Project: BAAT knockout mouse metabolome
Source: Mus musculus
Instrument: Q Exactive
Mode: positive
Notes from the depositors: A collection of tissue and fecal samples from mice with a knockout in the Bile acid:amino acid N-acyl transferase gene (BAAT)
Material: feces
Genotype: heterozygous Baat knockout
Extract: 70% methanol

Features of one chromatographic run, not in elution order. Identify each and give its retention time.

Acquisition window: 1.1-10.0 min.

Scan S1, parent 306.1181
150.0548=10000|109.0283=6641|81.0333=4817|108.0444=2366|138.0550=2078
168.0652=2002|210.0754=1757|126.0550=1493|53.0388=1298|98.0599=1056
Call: Ion formula C12H20NO8+; adduct and structure open. (p = 0.99). Retention 3.0 min.
Peak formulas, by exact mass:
m/z 53.0388 C4H5+
m/z 81.0333 C5H5O+
m/z 98.0599 C5H8NO+
m/z 108.0444 C6H6NO+
m/z 109.0283 C6H5O2+
m/z 126.0550 C6H8NO2+
m/z 138.0550 C7H8NO2+
m/z 150.0548 C8H8NO2+
m/z 168.0652 C8H10NO3+
m/z 210.0754 C10H12NO4+

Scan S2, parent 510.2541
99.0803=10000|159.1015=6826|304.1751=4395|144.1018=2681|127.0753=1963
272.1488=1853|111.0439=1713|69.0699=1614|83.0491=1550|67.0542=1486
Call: The ion is best explained as C22H40NO12+. Retention 4.1 min.
Peak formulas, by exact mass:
m/z 67.0542 C5H7+
m/z 69.0699 C5H9+
m/z 83.0491 C5H7O+
m/z 99.0803 C6H11O+
m/z 111.0439 C6H7O2+
m/z 127.0753 C7H11O2+
m/z 159.1015 C8H15O3+
m/z 272.1488 C13H22NO5+
m/z 304.1751 C14H26NO6+

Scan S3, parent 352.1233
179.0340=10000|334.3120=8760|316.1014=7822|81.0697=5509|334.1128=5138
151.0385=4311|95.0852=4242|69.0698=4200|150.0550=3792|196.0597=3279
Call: C13H22NO10+; most likely C13H21NO10 as [M+H]+. No structure assigned. Likely class: Organooxygen compounds. (p = 0.91). Retention 8.3 min.
Peak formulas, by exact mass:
m/z 69.0698 C5H9+
m/z 81.0697 C6H9+
m/z 95.0852 C7H11+
m/z 150.0550 C8H8NO2+
m/z 151.0385 C8H7O3+
m/z 179.0340 C9H7O4+
m/z 316.1014 C13H18NO8+
m/z 334.1128 C13H20NO9+
Chance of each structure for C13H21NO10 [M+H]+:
N-Acetyl-9-O-acetylneuraminic acid, CC(=O)NC1C(O)CC(O)(C(=O)O)OC1C(O)C(O)COC(C)=O, p=0.30
7-O-Acetyl-N-acetylneuraminic acid, CC(=O)NC1C(O)CC(O)(C(=O)O)OC1C(OC(C)=O)C(O)CO, p=0.11
CC(=O)NC1C(OC(C)=O)CC(O)(C(=O)O)OC1C(O)C(O)CO, p=0.04
CC(=O)NC1C(O)CC(O)(C(=O)O)OC1C(O)C(CO)OC(C)=O, p=0.04
not listed, p=0.51

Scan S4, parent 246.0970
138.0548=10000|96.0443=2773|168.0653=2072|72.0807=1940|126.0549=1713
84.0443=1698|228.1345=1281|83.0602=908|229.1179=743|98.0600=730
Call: Best ion formula, uncertain: C10H16NO6+. (p = 0.89). Retention 1.2 min.
Peak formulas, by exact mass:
m/z 72.0807 C4H10N+
m/z 84.0443 C4H6NO+
m/z 96.0443 C5H6NO+
m/z 98.0600 C5H8NO+
m/z 126.0549 C6H8NO2+
m/z 138.0548 C7H8NO2+
m/z 168.0653 C8H10NO3+

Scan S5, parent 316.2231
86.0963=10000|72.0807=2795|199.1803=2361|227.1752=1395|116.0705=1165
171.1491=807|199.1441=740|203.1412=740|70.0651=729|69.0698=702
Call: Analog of H-Leu-Ile-OH (CCC(C)C(NC(=O)C(N)CC(C)C)C(=O)O); mass difference +71.0371, +C3H5NO. 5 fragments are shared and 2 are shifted. So [M+H]+ of C15H29N3O4. The formula is firmer than the structure. Retention 3.7 min.
Peak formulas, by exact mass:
m/z 69.0698 C5H9+
m/z 70.0651 C4H8N+
m/z 72.0807 C4H10N+
m/z 86.0963 C5H12N+
m/z 116.0705 C5H10NO2+
m/z 199.1803 C11H23N2O+

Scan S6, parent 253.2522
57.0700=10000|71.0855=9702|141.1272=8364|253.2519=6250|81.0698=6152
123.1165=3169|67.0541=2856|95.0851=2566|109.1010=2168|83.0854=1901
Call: Ion formula C17H33O+; adduct and structure open. Likely class: Fatty Acyls. (p = 1.00). Retention 8.5 min.
Peak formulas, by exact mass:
m/z 57.0700 C4H9+
m/z 67.0541 C5H7+
m/z 71.0855 C5H11+
m/z 81.0698 C6H9+
m/z 83.0854 C6H11+
m/z 95.0851 C7H11+
m/z 109.1010 C8H13+
m/z 123.1165 C9H15+
m/z 141.1272 C9H17O+
m/z 253.2519 precursor

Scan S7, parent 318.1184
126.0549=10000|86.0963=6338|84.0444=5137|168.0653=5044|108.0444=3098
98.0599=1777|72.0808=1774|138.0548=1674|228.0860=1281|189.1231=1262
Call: Ion formula C13H20NO8+; adduct and structure open. (p = 1.00). Retention 3.1 min.
Peak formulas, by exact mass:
m/z 72.0808 C4H10N+
m/z 84.0444 C4H6NO+
m/z 86.0963 C5H12N+
m/z 98.0599 C5H8NO+
m/z 108.0444 C6H6NO+
m/z 126.0549 C6H8NO2+
m/z 138.0548 C7H8NO2+
m/z 168.0653 C8H10NO3+
m/z 228.0860 C10H14NO5+

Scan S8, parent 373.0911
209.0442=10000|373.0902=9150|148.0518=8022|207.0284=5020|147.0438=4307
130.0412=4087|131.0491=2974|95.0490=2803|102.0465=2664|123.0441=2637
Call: Ion C19H17O8+; neutral C19H16O8, RDBE 12; structure open. Retention 4.7 min.
Peak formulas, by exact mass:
m/z 95.0490 C6H7O+
m/z 102.0465 C8H6+•
m/z 123.0441 C7H7O2+
m/z 130.0412 C9H6O+•
m/z 131.0491 C9H7O+
m/z 147.0438 C9H7O2+
m/z 148.0518 C9H8O2+•
m/z 207.0284 C10H7O5+
m/z 209.0442 C10H9O5+
m/z 373.0902 precursor

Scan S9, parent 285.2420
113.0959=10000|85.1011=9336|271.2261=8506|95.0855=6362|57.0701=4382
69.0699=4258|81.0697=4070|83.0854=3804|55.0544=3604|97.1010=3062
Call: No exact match. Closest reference: FA 18:1;O2 ([M+H-H2O]+ 297.2424), shifted by -12.0000 (-C). (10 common, 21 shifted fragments) Ion formula C17H33O3+. The formula is firmer than the structure. Retention 7.9 min.
Peak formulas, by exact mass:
m/z 55.0544 C4H7+
m/z 57.0701 C4H9+
m/z 69.0699 C5H9+
m/z 81.0697 C6H9+
m/z 83.0854 C6H11+
m/z 85.1011 C6H13+
m/z 95.0855 C7H11+
m/z 97.1010 C7H13+
m/z 113.0959 C7H13O+

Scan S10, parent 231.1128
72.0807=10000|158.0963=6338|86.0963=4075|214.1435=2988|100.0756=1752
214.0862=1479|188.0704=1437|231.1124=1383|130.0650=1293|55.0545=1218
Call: Ion formula C13H15N2O2+; adduct and structure open. (p = 0.97). Retention 3.7 min.
Peak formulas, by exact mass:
m/z 55.0545 C4H7+
m/z 72.0807 C4H10N+
m/z 100.0756 C5H10NO+
m/z 130.0650 C9H8N+
m/z 158.0963 C11H12N+
m/z 188.0704 C11H10NO2+
m/z 214.0862 C13H12NO2+
m/z 231.1124 precursor

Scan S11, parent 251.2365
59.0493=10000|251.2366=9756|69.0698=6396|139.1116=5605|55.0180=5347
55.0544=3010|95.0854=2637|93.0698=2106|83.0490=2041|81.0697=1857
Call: Ion formula C17H31O+; adduct and structure open. (p = 0.99). Retention 8.2 min.
Peak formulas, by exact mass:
m/z 55.0180 C3H3O+
m/z 55.0544 C4H7+
m/z 59.0493 C3H7O+
m/z 69.0698 C5H9+
m/z 81.0697 C6H9+
m/z 83.0490 C5H7O+
m/z 93.0698 C7H9+
m/z 95.0854 C7H11+
m/z 139.1116 C9H15O+
m/z 251.2366 precursor
Chance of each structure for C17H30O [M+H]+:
heptadeca-7,10-dien-9-one, CCCCCCC=CC(=O)C=CCCCCCC, p=0.30
not listed, p=0.70

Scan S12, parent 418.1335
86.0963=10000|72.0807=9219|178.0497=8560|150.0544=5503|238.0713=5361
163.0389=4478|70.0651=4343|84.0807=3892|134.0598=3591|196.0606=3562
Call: Ion formula C17H24NO11+; adduct and structure open. (p = 1.00). Retention 3.6 min.
Peak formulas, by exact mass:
m/z 70.0651 C4H8N+
m/z 72.0807 C4H10N+
m/z 84.0807 C5H10N+
m/z 86.0963 C5H12N+
m/z 134.0598 C8H8NO+
m/z 150.0544 C8H8NO2+
m/z 163.0389 C9H7O3+
m/z 178.0497 C9H8NO3+
m/z 196.0606 C9H10NO4+
m/z 238.0713 C11H12NO5+

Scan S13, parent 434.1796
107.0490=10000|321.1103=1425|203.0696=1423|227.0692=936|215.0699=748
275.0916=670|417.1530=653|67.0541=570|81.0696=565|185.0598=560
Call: C22H28NO8+; most likely C22H24O8 as [M+NH4]+. No structure assigned. (p = 0.93). Retention 4.7 min.
Peak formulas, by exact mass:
m/z 67.0541 C5H7+
m/z 81.0696 C6H9+
m/z 107.0490 C7H7O+
m/z 185.0598 C12H9O2+
m/z 203.0696 C12H11O3+
m/z 215.0699 C13H11O3+
m/z 227.0692 C14H11O3+
m/z 275.0916 C15H15O5+
m/z 417.1530 C22H25O8+
